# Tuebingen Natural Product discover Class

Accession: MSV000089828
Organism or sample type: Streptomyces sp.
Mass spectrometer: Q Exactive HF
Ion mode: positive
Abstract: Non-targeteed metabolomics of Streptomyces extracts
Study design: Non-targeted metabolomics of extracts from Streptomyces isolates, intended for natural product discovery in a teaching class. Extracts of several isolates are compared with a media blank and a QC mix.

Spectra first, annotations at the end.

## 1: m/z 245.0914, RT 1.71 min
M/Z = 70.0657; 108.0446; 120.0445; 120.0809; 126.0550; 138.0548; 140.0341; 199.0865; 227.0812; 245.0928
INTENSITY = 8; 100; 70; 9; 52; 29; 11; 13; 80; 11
ion = C4H8N+; C6H6NO+; C7H6NO+; C8H10N+; C6H8NO2+; C7H8NO2+; C6H6NO3+; C12H11N2O+ (loss of CH2O2); C13H11N2O2+ (loss of H2O); C13H13N2O3+ (precursor)
## 2: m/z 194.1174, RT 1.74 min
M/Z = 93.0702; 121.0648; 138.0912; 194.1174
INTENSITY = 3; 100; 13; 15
ion = -; C8H9O+ (loss of C3H7NO); C8H12NO+ (loss of C3H4O); C11H16NO2+ (precursor)
## 3: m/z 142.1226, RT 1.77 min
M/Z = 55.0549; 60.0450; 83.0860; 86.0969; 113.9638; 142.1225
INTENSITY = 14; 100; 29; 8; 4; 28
ion = C4H7+ (loss of C4H9NO); C2H6NO+ (loss of C6H10); C6H11+ (loss of C2H5NO); C5H12N+ (loss of C3H4O); -; C8H16NO+ (precursor)
## 4: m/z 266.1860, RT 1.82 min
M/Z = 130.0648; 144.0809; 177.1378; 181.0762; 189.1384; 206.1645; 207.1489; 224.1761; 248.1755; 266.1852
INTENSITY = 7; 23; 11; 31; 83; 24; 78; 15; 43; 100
ion = C9H8N+; C10H10N+; C11H17N2+ (loss of C3H7NO2); -; C12H17N2+ (loss of C2H7NO2); C12H20N3+ (loss of C2H4O2); C12H19N2O+ (loss of C2H5NO); C12H22N3O+ (loss of C2H2O); C14H22N3O+ (loss of H2O); C14H24N3O2+ (precursor)
## 5: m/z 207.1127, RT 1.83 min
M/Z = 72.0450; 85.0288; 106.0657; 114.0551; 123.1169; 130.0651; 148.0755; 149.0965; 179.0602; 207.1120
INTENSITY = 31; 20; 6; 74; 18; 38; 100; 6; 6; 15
ion = C3H6NO+; C4H5O2+; C7H8N+; C5H8NO2+ (loss of C6H7N); C9H15+ (loss of C2N2O2); C9H8N+ (loss of C2H7NO2); C9H10NO+ (loss of C2H5NO); C10H13O+ (loss of CH2N2O); -; C11H15N2O2+ (precursor)
## 6: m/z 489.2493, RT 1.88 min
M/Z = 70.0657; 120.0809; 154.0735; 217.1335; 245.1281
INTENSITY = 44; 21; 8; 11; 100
ion = C4H8N+; C8H10N+; -; C13H17N2O+; C14H17N2O2+
## 7: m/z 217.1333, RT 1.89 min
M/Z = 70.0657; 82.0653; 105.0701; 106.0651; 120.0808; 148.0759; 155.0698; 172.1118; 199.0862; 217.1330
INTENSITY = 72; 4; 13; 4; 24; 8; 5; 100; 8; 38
ion = C4H8N+; C5H8N+; C8H9+; C7H8N+; C8H10N+ (loss of C5H7NO); C9H10NO+ (loss of C4H7N); -; C12H14N+ (loss of CH3NO); -; C13H17N2O+ (precursor)
## 8: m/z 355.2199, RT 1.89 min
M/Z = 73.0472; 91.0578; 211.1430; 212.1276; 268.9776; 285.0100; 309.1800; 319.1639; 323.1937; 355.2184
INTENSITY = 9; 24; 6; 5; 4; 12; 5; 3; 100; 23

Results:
1 (245.0914): Likely formula C13H12N2O3 ([M+H]+, ion C13H13N2O3+).
2 (194.1174): Likely formula C11H15NO2 ([M+H]+, ion C11H16NO2+). Class: Phenols.
Structure candidates for C11H15NO2 [M+H]+, most likely first: N-[2-(4-hydroxyphenyl)ethyl]propanamide, CCC(=O)NCCc1ccc(O)cc1: 48%; not listed: 52%
3 (142.1226): Likely formula C8H15NO ([M+H]+, ion C8H16NO+).
Structure candidates for C8H15NO [M+H]+, most likely first: N-Cyclohexylacetamide, CC(=O)NC1CCCCC1: 47%; not listed: 53%
4 (266.1860): Likely formula C14H23N3O2 ([M+H]+, ion C14H24N3O2+).
Structure candidates for C14H23N3O2 [M+H]+, most likely first: Streptopyrazinone B, CC(=O)NCCCCc1cnc(CC(C)C)c(=O)[nH]1: 6%; CC(=O)NCC1C2CNCC(C2)C2CCCC(=O)N21: 4%; Streptopyrazinone C, CCC(C)c1ncc(CCCCNC(C)=O)[nH]c1=O: 3%; not listed: 87%
5 (207.1127): Composition C11H15N2O2+; not identified further. May be an in-source fragment.
6 (489.2493): Composition C28H33N4O4+; not identified further. Class: Carboxylic acids and derivatives.
7 (217.1333): Composition C13H17N2O+; not identified further. May be an in-source fragment.
8 (355.2199): No annotation.
